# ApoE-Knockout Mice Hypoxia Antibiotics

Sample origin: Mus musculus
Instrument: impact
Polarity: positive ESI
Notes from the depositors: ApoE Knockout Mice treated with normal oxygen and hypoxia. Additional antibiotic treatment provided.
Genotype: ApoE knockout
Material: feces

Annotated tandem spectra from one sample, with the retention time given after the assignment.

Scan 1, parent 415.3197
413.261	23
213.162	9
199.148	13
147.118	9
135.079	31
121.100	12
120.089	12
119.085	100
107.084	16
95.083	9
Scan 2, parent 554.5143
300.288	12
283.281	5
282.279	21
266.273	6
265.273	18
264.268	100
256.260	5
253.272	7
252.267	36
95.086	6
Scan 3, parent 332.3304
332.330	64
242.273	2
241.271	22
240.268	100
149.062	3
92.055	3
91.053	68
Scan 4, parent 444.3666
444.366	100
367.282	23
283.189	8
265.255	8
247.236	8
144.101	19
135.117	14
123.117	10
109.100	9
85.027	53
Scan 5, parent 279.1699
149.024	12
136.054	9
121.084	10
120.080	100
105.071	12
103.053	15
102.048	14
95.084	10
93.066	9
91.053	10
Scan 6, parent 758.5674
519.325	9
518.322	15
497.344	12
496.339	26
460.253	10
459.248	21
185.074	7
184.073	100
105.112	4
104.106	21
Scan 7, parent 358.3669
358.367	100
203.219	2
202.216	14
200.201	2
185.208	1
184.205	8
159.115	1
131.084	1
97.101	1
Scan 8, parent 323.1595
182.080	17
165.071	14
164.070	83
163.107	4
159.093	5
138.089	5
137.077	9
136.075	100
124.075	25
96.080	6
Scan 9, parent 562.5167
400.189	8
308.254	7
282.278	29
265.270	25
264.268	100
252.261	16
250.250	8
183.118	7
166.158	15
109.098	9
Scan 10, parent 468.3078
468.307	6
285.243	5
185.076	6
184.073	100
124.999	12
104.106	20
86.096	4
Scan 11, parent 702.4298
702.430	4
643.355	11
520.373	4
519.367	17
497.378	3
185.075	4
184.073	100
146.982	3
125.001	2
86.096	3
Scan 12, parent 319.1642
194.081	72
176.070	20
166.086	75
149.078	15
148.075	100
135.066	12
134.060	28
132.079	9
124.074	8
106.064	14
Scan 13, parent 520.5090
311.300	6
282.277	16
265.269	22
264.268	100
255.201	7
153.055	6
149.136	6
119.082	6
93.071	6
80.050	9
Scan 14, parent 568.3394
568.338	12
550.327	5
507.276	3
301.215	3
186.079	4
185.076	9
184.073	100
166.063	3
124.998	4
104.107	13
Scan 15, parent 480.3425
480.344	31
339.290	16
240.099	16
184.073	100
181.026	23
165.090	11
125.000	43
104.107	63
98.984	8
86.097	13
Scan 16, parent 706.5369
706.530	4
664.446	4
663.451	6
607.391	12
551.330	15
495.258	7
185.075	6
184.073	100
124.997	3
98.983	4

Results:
1 (415.3197): Composition C27H43O3+; not identified further. tR 182 s.
Peaks:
213.162 C16H21+
199.148 C15H19+
135.079 C9H11O+
121.100 C9H13+
119.085 C9H11+
2 (554.5143): Ion C34H68NO4+, likely [M+H]+ of C34H67NO4; structure open. tR 400 s.
Peaks:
300.288 C18H38NO2+
282.279 C18H36NO+
264.268 C18H34N+
252.267 C17H34N+
95.086 C7H11+
3 (332.3304): Composition C23H42N+; not identified further. Likely class: Benzene and substituted derivatives. tR 252 s.
Peaks:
332.330 precursor
240.268 C16H34N+ (C7H8 lost)
91.053 C7H7+
4 (444.3666): acylcarnitine; CAR 18:0;O; C25H49NO5; [M+H]+. Only the carbons, unsaturation and extra oxygens of the chain are known. tR 189 s.
Peaks:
444.366 precursor
367.282 C22H39O4+ (C3H11NO lost)
144.101 C7H14NO2+
135.117 C10H15+
123.117 C9H15+
109.100 C8H13+
5 (279.1699): Ion C15H23N2O3+, likely [M+H]+ of C15H22N2O3; structure open. Likely class: Carboxylic acids and derivatives. tR 117 s.
Peaks:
120.080 C8H10N+
103.053 C8H7+
93.066 C2H9N2O2+
91.053 C7H7+
6 (758.5674): PC 34:2, C42H80NO8P, [M+H]+; phosphatidylcholine by its class-specific fragments. tR 216 s.
Peaks:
518.322 C26H49NO7P+
496.339 C24H51NO7P+
459.248 C23H40O7P+
184.073 C5H15NO4P+
104.106 C5H14NO+
7 (358.3669): Composition C22H48NO2+; not identified further. tR 140 s.
Peaks:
358.367 precursor
202.216 C12H28NO+
200.201 C12H26NO+
184.205 C12H26N+
97.101 C7H13+
Possible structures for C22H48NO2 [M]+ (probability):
C[N+](C)(CCCCCCCCCCO)CCCCCCCCCCO (in silico): 0.12
CCCCCCCCC(O)C[N+](C)(C)CC(O)CCCCCCCC (in silico): 0.04
something else: 0.84
8 (323.1595): Composition C16H23N2O5+; not identified further. tR 118 s.
Peaks:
182.080 C9H12NO3+
164.070 C9H10NO2+
163.107 C6H15N2O3+
136.075 C8H10NO+
124.075 C7H10NO+
96.080 C6H10N+
9 (562.5167): ceramide; Cer 18:1;O2/18:2; C36H67NO3; [M+H]+. tR 382 s.
Peaks:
282.278 C18H36NO+
264.268 C18H34N+
166.158 C11H20N+
10 (468.3078): Lipid: LPC 14:0 (C22H46NO7P, [M+H]+). tR 185 s.
Peaks:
468.307 precursor
184.073 C5H15NO4P+
124.999 C2H6O4P+
104.106 C5H14NO+
11 (702.4298): Composition C34H66NNaO10P+; not identified further. Likely class: Glycerophospholipids. tR 312 s.
Peaks:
702.430 precursor
643.355 C31H57NaO10P+ (C3H9N lost)
519.367 C31H51O6+
12 (319.1642): Ion C17H23N2O4+, likely [M+H]+ of C17H22N2O4; structure open. tR 129 s.
Peaks:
194.081 C10H12NO3+
176.070 C10H10NO2+
166.086 C9H12NO2+
148.075 C9H10NO+
134.060 C8H8NO+
132.079 C9H10N+
106.064 C7H8N+
13 (520.5090): [M+H-H2O]+ of Cer 18:1;O2/16:0, C34H67NO3 (rule-based lipid annotation). tR 449 s.
Peaks:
282.277 C18H36NO+
264.268 C18H34N+
80.050 C5H6N+
14 (568.3394): lysophosphatidylcholine; LPC 22:6; C30H50NO7P; [M+H]+. tR 203 s.
Peaks:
568.338 precursor
550.327 C30H49NO6P+ (H2O lost)
184.073 C5H15NO4P+
104.107 C5H14NO+
15 (480.3425): Ion C24H51NO6P+, likely [M+H]+ of C24H50NO6P; structure open. Likely class: Glycerophospholipids. tR 229 s.
Peaks:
480.344 precursor
240.099 C8H19NO5P+
184.073 C5H15NO4P+
181.026 C5H10O5P+
165.090 C10H13O2+
125.000 C2H6O4P+
104.107 C5H14NO+
98.984 H4O4P+
16 (706.5369): phosphatidylcholine; PC 30:0; C38H76NO8P; [M+H]+. tR 413 s.
Peaks:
706.530 precursor
184.073 C5H15NO4P+
